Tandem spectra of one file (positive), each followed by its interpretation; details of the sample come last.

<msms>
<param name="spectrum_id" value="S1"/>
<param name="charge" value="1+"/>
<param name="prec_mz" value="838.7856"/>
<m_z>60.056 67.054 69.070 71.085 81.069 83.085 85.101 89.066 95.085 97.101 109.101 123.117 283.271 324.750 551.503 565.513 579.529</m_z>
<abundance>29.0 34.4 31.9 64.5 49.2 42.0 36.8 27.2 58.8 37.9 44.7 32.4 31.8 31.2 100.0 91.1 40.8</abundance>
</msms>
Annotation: Likely formula C52H100O6 ([M+NH4]+, ion C52H104NO6+). Confidence 0.95. Eluted at 1012 s.
Annotated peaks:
551.503: C35H67O4+
123.117: C9H15+
109.101: C8H13+
97.101: C7H13+
95.085: C7H11+
85.101: C6H13+
83.085: C6H11+
81.069: C6H9+
71.085: C5H11+
69.070: C5H9+
67.054: C5H7+

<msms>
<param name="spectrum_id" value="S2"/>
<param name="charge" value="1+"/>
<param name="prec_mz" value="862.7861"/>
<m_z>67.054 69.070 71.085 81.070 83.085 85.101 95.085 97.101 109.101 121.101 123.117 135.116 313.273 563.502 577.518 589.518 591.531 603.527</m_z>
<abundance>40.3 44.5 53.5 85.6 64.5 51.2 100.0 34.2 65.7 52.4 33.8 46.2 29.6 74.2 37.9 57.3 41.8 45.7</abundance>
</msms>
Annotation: Lipid: TG 51:2 (C54H100O6, [M+NH4]+). Eluted at 1012 s.
Annotated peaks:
591.531: C38H71O4+
589.518: C38H69O4+
577.518: C37H69O4+
563.502: C36H67O4+
313.273: C19H37O3+
135.116: C10H15+
123.117: C9H15+
121.101: C9H13+
109.101: C8H13+
97.101: C7H13+
95.085: C7H11+
85.101: C6H13+
83.085: C6H11+
81.070: C6H9+
71.085: C5H11+
69.070: C5H9+
67.054: C5H7+

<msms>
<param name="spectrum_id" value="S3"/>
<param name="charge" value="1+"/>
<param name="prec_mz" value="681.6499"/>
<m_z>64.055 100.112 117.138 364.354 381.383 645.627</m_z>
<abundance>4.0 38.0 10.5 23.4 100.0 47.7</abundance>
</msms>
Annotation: Likely formula C42H84N2O4 ([M+H]+, ion C42H85N2O4+). Confidence 0.99. Eluted at 1015 s.
Annotated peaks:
645.627: C42H81N2O2+ loss of 2 H2O
381.383: C24H49N2O+
117.138: C6H17N2+
100.112: C6H14N+
Possible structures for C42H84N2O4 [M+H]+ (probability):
CCCCCCC(O)CCCCCCCCCCC(=O)NCCCCCCNC(=O)CCCCCCCCCCC(O)CCCCCC, p=0.30
something else, p=0.70

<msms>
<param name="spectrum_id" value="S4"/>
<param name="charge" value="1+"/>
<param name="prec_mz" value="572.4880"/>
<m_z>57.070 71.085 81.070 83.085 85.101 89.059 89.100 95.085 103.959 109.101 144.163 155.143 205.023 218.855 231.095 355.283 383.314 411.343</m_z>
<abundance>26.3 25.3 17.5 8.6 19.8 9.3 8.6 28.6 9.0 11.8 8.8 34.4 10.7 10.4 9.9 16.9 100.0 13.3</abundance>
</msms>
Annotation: triacylglycerol; TG 30:0; C33H62O6; [M+NH4]+. Only the total of carbons and double bonds is known. Eluted at 1015 s.
Annotated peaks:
383.314: C23H43O4+
355.283: C21H39O4+
155.143: C10H19O+
109.101: C8H13+
95.085: C7H11+
85.101: C6H13+
83.085: C6H11+
81.070: C6H9+
71.085: C5H11+
57.070: C4H9+

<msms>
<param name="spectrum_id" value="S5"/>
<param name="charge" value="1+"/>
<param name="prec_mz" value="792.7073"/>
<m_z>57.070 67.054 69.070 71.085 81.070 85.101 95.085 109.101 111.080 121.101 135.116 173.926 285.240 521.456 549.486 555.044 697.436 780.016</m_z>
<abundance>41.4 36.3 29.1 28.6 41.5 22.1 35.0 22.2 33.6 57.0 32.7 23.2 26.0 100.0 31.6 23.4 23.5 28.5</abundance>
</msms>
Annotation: Likely formula C49H90O6 ([M+NH4]+, ion C49H94NO6+). Confidence 1.00. Eluted at 1016 s.
Annotated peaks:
549.486: C35H65O4+
521.456: C33H61O4+
135.116: C10H15+
121.101: C9H13+
111.080: C7H11O+
109.101: C8H13+
95.085: C7H11+
85.101: C6H13+
81.070: C6H9+
71.085: C5H11+
69.070: C5H9+
67.054: C5H7+
57.070: C4H9+

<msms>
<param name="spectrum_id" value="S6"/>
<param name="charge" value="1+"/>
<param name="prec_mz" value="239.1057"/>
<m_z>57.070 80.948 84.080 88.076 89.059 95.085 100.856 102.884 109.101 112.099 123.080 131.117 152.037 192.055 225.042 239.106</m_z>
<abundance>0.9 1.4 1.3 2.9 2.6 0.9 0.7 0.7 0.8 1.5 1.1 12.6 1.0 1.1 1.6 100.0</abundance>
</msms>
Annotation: 4-(2-Hydroxyethyl)-1-piperazineethanesulfonic acid, O=S(=O)(O)CCN1CCN(CCO)CC1; C8H18N2O4S, [M+H]+. No standard was run. Confidence 0.96. Eluted at 1017 s.
Annotated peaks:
239.106: precursor
152.037: C4H10NO3S+ loss of C4H9NO
131.117: C6H15N2O+ (*N1CCN(CCO)CC1)
123.080: C8H11O+
109.101: C8H13+
95.085: C7H11+
89.059: C4H9O2+
88.076: C4H10NO+
84.080: C5H10N+
57.070: C4H9+
Possible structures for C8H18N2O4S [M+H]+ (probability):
4-(2-Hydroxyethyl)-1-piperazineethanesulfonic acid, O=S(=O)(O)CCN1CCN(CCO)CC1, p=0.96
something else, p=0.04

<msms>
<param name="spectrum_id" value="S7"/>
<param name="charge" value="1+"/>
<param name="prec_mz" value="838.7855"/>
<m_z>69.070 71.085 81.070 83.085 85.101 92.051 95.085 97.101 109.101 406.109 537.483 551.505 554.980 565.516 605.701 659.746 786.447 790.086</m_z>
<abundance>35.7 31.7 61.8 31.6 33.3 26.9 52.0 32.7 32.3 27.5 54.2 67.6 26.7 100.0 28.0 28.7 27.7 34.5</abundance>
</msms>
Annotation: triacylglycerol; TG 49:0; C52H100O6; [M+NH4]+. Eluted at 1019 s.
Annotated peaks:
565.516: C36H69O4+
551.505: C35H67O4+
109.101: C8H13+
97.101: C7H13+
95.085: C7H11+
85.101: C6H13+
83.085: C6H11+
81.070: C6H9+
71.085: C5H11+
69.070: C5H9+

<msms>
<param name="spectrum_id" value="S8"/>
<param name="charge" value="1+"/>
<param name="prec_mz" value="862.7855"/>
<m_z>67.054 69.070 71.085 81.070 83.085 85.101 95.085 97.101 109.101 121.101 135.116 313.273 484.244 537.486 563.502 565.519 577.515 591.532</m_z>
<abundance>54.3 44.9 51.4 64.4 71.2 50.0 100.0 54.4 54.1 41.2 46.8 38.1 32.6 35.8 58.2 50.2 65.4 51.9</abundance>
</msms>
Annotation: Ion formula probably C54H104NO6+. Eluted at 1019 s.
Annotated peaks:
591.532: C38H71O4+
577.515: C37H69O4+
565.519: C36H69O4+
563.502: C36H67O4+
537.486: C34H65O4+
313.273: C19H37O3+
135.116: C10H15+
121.101: C9H13+
109.101: C8H13+
97.101: C7H13+
95.085: C7H11+
85.101: C6H13+
83.085: C6H11+
81.070: C6H9+
71.085: C5H11+
69.070: C5H9+
67.054: C5H7+

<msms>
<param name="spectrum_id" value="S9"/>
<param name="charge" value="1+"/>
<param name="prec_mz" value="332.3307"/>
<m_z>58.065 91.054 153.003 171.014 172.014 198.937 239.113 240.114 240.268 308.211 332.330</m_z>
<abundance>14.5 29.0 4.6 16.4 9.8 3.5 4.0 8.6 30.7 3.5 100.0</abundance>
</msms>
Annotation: [M]+ of C23H42N: Benzyl-dimethyl-tetradecylammonium, CCCCCCCCCCCCCC[N+](C)(C)Cc1ccccc1, or an isomer much like it. Confidence 0.98. Eluted at 1020 s.
Annotated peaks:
332.330: precursor
240.268: C16H34N+ loss of C7H8
91.054: C7H7+
58.065: C3H8N+
Possible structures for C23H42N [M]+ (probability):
Benzyl-dimethyl-tetradecylammonium, CCCCCCCCCCCCCC[N+](C)(C)Cc1ccccc1, p=0.48
something else, p=0.52

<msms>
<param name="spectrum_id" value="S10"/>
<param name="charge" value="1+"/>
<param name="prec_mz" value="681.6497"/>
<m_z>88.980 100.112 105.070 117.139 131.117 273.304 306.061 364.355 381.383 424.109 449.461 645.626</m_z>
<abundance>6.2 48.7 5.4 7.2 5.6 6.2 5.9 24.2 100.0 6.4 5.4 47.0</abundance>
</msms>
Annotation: Likely formula C42H84N2O4 ([M+H]+, ion C42H85N2O4+). Confidence 0.98. Eluted at 1022 s.
Annotated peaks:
645.626: C42H81N2O2+ loss of 2 H2O
381.383: C24H49N2O+
364.355: C24H46NO+
131.117: C6H15N2O+
117.139: C6H17N2+
105.070: C8H9+
100.112: C6H14N+
Possible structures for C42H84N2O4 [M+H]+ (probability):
CCCCCCC(O)CCCCCCCCCCC(=O)NCCCCCCNC(=O)CCCCCCCCCCC(O)CCCCCC, p=0.30
something else, p=0.70

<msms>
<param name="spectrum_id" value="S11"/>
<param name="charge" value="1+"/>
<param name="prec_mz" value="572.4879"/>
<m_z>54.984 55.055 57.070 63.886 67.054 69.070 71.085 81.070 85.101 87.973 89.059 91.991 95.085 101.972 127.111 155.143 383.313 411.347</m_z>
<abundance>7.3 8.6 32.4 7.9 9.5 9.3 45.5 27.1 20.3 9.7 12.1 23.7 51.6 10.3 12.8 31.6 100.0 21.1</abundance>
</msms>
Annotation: Level 3: TG 30:0 | C33H62O6 | [M+NH4]+. Eluted at 1023 s.
Annotated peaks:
411.347: C25H47O4+
383.313: C23H43O4+
155.143: C10H19O+
127.111: C8H15O+
95.085: C7H11+
85.101: C6H13+
81.070: C6H9+
71.085: C5H11+
69.070: C5H9+
67.054: C5H7+
57.070: C4H9+
55.055: C4H7+

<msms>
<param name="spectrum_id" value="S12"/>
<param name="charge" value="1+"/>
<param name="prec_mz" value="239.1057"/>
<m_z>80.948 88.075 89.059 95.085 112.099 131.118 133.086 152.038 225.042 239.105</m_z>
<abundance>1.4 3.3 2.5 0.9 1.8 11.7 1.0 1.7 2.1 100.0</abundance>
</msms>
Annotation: 4-(2-Hydroxyethyl)-1-piperazineethanesulfonic acid, O=S(=O)(O)CCN1CCN(CCO)CC1; C8H18N2O4S, [M+H]+. No standard was run. Confidence 0.98. Eluted at 1024 s.
Annotated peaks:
239.105: precursor
152.038: C4H10NO3S+ loss of C4H9NO
133.086: C6H13O3+
131.118: C6H15N2O+ (*N1CCN(CCO)CC1)
95.085: C7H11+
89.059: C4H9O2+
88.075: C4H10NO+
Possible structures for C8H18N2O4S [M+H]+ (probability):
4-(2-Hydroxyethyl)-1-piperazineethanesulfonic acid, O=S(=O)(O)CCN1CCN(CCO)CC1, p=0.98
something else, p=0.02

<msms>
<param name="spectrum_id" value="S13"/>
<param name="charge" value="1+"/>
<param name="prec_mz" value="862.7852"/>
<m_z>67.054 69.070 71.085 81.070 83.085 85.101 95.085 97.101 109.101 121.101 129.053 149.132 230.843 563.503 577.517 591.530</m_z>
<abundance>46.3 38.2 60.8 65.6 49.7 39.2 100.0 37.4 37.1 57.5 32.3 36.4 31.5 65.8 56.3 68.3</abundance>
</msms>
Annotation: Likely formula C54H100O6 ([M+NH4]+, ion C54H104NO6+). Confidence 0.94. Eluted at 1026 s.
Annotated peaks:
577.517: C37H69O4+
563.503: C36H67O4+
149.132: C11H17+
121.101: C9H13+
109.101: C8H13+
97.101: C7H13+
95.085: C7H11+
85.101: C6H13+
83.085: C6H11+
81.070: C6H9+
71.085: C5H11+
69.070: C5H9+
67.054: C5H7+

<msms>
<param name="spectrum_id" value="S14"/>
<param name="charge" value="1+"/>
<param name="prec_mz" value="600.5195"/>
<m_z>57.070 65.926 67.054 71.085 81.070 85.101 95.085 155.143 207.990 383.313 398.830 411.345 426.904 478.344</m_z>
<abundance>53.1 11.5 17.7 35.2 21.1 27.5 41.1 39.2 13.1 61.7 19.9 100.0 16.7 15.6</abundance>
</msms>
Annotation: Lipid: TG 32:0 (C35H66O6, [M+NH4]+). Eluted at 1027 s.
Annotated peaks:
411.345: C25H47O4+
383.313: C23H43O4+
155.143: C10H19O+
95.085: C7H11+
85.101: C6H13+
81.070: C6H9+
71.085: C5H11+
67.054: C5H7+
57.070: C4H9+

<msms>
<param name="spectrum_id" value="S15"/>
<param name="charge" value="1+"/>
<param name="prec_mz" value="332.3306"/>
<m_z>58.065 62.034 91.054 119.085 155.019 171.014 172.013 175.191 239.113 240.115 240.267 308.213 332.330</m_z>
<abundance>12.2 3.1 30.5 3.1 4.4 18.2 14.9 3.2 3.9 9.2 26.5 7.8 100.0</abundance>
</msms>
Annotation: [M]+ of C23H42N: Benzyl-dimethyl-tetradecylammonium, CCCCCCCCCCCCCC[N+](C)(C)Cc1ccccc1, or an isomer much like it. Class: Benzene and substituted derivatives. Confidence 0.98. Eluted at 1028 s.
Annotated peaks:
332.330: precursor
240.267: C16H34N+ loss of C7H8
119.085: C9H11+
91.054: C7H7+
58.065: C3H8N+
Possible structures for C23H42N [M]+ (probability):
Benzyl-dimethyl-tetradecylammonium, CCCCCCCCCCCCCC[N+](C)(C)Cc1ccccc1, p=0.48
something else, p=0.52

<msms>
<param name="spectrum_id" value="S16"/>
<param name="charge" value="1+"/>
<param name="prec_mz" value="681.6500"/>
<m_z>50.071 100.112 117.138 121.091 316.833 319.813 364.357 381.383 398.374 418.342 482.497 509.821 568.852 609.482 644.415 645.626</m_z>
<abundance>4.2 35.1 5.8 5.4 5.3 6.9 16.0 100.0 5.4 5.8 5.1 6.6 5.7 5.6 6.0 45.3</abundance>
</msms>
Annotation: Likely formula C42H84N2O4 ([M+H]+, ion C42H85N2O4+). Confidence 0.97. Eluted at 1029 s.
Annotated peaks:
645.626: C42H81N2O2+ loss of 2 H2O
381.383: C24H49N2O+
364.357: C24H46NO+
117.138: C6H17N2+
100.112: C6H14N+
Possible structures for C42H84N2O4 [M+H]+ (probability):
CCCCCCC(O)CCCCCCCCCCC(=O)NCCCCCCNC(=O)CCCCCCCCCCC(O)CCCCCC, p=0.30
something else, p=0.70

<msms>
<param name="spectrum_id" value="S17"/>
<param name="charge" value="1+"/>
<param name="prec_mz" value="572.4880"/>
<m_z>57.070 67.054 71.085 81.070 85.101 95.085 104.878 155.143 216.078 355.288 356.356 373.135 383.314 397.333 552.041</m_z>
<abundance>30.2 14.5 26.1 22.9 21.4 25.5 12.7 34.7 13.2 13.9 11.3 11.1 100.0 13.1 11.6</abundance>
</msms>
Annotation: Lipid: TG 30:0 (C33H62O6, [M+NH4]+). Sum composition; the individual chains are not resolved. Eluted at 1030 s.
Annotated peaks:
383.314: C23H43O4+
155.143: C10H19O+
95.085: C7H11+
85.101: C6H13+
81.070: C6H9+
71.085: C5H11+
67.054: C5H7+
57.070: C4H9+

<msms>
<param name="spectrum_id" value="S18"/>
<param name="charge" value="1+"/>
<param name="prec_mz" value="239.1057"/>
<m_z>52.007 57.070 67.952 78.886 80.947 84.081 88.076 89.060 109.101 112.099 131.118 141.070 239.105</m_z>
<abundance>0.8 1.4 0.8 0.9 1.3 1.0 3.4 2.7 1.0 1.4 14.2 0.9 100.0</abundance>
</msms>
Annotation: 4-(2-Hydroxyethyl)-1-piperazineethanesulfonic acid, O=S(=O)(O)CCN1CCN(CCO)CC1; C8H18N2O4S, [M+H]+. No standard was run. Confidence 0.95. Eluted at 1031 s.
Annotated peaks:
239.105: precursor
131.118: C6H15N2O+ (*N1CCN(CCO)CC1)
109.101: C8H13+
89.060: C4H9O2+
88.076: C4H10NO+
84.081: C5H10N+
57.070: C4H9+
Possible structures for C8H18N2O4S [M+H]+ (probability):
4-(2-Hydroxyethyl)-1-piperazineethanesulfonic acid, O=S(=O)(O)CCN1CCN(CCO)CC1, p=0.95
something else, p=0.05

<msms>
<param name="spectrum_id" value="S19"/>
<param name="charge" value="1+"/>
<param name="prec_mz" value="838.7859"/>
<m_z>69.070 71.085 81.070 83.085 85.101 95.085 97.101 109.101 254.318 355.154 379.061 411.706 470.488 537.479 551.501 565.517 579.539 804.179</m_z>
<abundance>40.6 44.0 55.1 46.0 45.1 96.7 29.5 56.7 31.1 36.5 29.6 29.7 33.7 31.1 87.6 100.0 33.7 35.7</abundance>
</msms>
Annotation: Ion formula C52H104NO6+; adduct and structure open. Confidence 1.00. Eluted at 1032 s.
Annotated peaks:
565.517: C36H69O4+
551.501: C35H67O4+
109.101: C8H13+
97.101: C7H13+
95.085: C7H11+
85.101: C6H13+
83.085: C6H11+
81.070: C6H9+
71.085: C5H11+
69.070: C5H9+

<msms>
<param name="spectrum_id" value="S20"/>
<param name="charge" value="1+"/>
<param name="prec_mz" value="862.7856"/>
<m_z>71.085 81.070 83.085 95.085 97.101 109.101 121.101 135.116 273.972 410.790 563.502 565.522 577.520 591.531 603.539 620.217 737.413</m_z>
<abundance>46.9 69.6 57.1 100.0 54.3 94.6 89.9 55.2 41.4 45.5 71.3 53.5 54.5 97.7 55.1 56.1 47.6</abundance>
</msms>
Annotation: Likely formula C54H100O6 ([M+NH4]+, ion C54H104NO6+). Confidence 1.00. Eluted at 1033 s.
Annotated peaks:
591.531: C38H71O4+
577.520: C37H69O4+
563.502: C36H67O4+
135.116: C10H15+
121.101: C9H13+
109.101: C8H13+
97.101: C7H13+
95.085: C7H11+
83.085: C6H11+
81.070: C6H9+
71.085: C5H11+

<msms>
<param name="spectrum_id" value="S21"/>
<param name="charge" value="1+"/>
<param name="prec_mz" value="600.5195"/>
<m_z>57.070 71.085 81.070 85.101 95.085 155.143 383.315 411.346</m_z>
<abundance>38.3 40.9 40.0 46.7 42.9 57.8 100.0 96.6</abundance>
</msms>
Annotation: [M+NH4]+ of TG 32:0, C35H66O6 (rule-based lipid annotation). Eluted at 1035 s.
Annotated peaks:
411.346: C25H47O4+
383.315: C23H43O4+
155.143: C10H19O+
95.085: C7H11+
85.101: C6H13+
81.070: C6H9+
71.085: C5H11+
57.070: C4H9+

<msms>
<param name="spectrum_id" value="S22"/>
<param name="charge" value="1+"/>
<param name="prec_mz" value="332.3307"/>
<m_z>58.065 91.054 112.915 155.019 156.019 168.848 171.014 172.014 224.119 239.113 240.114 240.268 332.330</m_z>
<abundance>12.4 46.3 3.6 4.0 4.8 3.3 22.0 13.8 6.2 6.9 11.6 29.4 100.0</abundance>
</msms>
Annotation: [M]+ of C23H42N: Benzyl-dimethyl-tetradecylammonium, CCCCCCCCCCCCCC[N+](C)(C)Cc1ccccc1, or an isomer much like it. Confidence 0.98. Eluted at 1035 s.
Annotated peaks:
332.330: precursor
240.268: C16H34N+ loss of C7H8
91.054: C7H7+
58.065: C3H8N+
Possible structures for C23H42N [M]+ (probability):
Benzyl-dimethyl-tetradecylammonium, CCCCCCCCCCCCCC[N+](C)(C)Cc1ccccc1, p=0.48
something else, p=0.52

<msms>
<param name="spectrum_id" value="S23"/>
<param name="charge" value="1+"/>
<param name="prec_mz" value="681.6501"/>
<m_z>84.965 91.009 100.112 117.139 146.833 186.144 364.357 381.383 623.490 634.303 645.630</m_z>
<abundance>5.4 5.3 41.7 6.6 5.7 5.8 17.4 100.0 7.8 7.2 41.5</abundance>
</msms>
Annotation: Likely formula C42H84N2O4 ([M+H]+, ion C42H85N2O4+). Confidence 0.98. Eluted at 1036 s.
Annotated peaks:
645.630: C42H81N2O2+ loss of 2 H2O
381.383: C24H49N2O+
364.357: C24H46NO+
117.139: C6H17N2+
100.112: C6H14N+
Possible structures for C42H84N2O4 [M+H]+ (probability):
CCCCCCC(O)CCCCCCCCCCC(=O)NCCCCCCNC(=O)CCCCCCCCCCC(O)CCCCCC, p=0.30
something else, p=0.70

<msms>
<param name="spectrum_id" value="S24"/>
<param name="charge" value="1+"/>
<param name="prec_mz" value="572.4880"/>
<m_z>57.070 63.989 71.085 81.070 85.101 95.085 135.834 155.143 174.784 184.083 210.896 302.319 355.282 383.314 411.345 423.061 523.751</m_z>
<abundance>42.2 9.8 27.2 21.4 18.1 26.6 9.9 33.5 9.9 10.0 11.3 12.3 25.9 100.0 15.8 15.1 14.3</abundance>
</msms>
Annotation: triacylglycerol; TG 30:0; C33H62O6; [M+NH4]+. Eluted at 1037 s.
Annotated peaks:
411.345: C25H47O4+
383.314: C23H43O4+
355.282: C21H39O4+
155.143: C10H19O+
95.085: C7H11+
85.101: C6H13+
81.070: C6H9+
71.085: C5H11+
57.070: C4H9+

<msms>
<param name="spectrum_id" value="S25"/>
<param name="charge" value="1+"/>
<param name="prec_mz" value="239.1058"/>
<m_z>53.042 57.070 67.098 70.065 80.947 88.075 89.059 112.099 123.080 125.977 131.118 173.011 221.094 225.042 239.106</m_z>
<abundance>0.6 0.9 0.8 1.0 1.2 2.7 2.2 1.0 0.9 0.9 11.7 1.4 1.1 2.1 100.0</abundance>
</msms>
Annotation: 4-(2-Hydroxyethyl)-1-piperazineethanesulfonic acid, O=S(=O)(O)CCN1CCN(CCO)CC1; C8H18N2O4S, [M+H]+. No standard was run. Confidence 0.96. Eluted at 1037 s.
Annotated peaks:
239.106: precursor
221.094: C8H17N2O3S+ loss of H2O
131.118: C6H15N2O+ (*N1CCN(CCO)CC1)
123.080: C8H11O+
89.059: C4H9O2+
88.075: C4H10NO+
70.065: C4H8N+
57.070: C4H9+
Possible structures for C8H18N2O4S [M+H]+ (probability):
4-(2-Hydroxyethyl)-1-piperazineethanesulfonic acid, O=S(=O)(O)CCN1CCN(CCO)CC1, p=0.96
something else, p=0.04

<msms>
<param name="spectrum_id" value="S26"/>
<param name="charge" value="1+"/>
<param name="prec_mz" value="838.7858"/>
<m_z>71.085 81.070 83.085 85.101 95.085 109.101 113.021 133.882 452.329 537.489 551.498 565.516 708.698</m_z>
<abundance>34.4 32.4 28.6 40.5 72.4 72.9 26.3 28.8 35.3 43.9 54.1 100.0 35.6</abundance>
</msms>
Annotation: Likely formula C52H100O6 ([M+NH4]+, ion C52H104NO6+). Confidence 0.96. Eluted at 1039 s.
Annotated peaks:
565.516: C36H69O4+
109.101: C8H13+
95.085: C7H11+
85.101: C6H13+
83.085: C6H11+
81.070: C6H9+
71.085: C5H11+

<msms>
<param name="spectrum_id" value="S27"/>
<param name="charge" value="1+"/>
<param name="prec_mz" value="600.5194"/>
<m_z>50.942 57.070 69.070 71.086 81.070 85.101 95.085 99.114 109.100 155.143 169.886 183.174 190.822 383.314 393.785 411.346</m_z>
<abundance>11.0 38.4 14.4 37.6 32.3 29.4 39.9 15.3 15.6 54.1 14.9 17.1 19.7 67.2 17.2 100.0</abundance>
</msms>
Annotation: Lipid: TG 32:0 (C35H66O6, [M+NH4]+). Eluted at 1042 s.
Annotated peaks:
411.346: C25H47O4+
383.314: C23H43O4+
183.174: C12H23O+
155.143: C10H19O+
109.100: C8H13+
95.085: C7H11+
85.101: C6H13+
81.070: C6H9+
71.086: C5H11+
69.070: C5H9+
57.070: C4H9+

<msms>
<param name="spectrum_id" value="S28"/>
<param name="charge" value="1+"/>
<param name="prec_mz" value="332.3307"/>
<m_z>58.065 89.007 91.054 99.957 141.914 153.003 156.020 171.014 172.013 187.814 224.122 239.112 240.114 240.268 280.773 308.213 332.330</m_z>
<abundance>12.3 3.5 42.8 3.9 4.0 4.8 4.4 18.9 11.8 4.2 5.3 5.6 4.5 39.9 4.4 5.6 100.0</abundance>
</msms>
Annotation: [M]+ of C23H42N: Benzyl-dimethyl-tetradecylammonium, CCCCCCCCCCCCCC[N+](C)(C)Cc1ccccc1, or an isomer much like it. Confidence 0.97. Eluted at 1042 s.
Annotated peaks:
332.330: precursor
240.268: C16H34N+ loss of C7H8
91.054: C7H7+
58.065: C3H8N+
Possible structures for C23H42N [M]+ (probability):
Benzyl-dimethyl-tetradecylammonium, CCCCCCCCCCCCCC[N+](C)(C)Cc1ccccc1, p=0.48
something else, p=0.52

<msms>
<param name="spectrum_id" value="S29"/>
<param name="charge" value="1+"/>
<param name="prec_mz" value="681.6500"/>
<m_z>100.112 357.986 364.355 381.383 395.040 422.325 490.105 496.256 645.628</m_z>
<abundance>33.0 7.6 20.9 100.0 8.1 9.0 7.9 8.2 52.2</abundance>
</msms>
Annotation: Likely formula C42H84N2O4 ([M+H]+, ion C42H85N2O4+). Class: Fatty Acyls. Confidence 0.97. Eluted at 1042 s.
Annotated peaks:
645.628: C42H81N2O2+ loss of 2 H2O
381.383: C24H49N2O+
364.355: C24H46NO+
100.112: C6H14N+
Possible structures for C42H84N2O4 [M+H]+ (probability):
CCCCCCC(O)CCCCCCCCCCC(=O)NCCCCCCNC(=O)CCCCCCCCCCC(O)CCCCCC, p=0.30
something else, p=0.70

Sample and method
Organism or sample type: Homo sapiens
MS platform: Thermo Q Exactive Orbitrap
Preparation in this study: Cells washed with saline, scraped into cold methanol with internal standards; polar lipids analysed on a C18 column (A549 also on C30), positive mode, Q Exactive Orbitrap, full scan 220-2500 m/z at 140,000 resolution.
Material: lung cancer cells
Time: 24 hours
Genotype: wild type
Strain: A549
Method: reversed phase C18, positive mode
Data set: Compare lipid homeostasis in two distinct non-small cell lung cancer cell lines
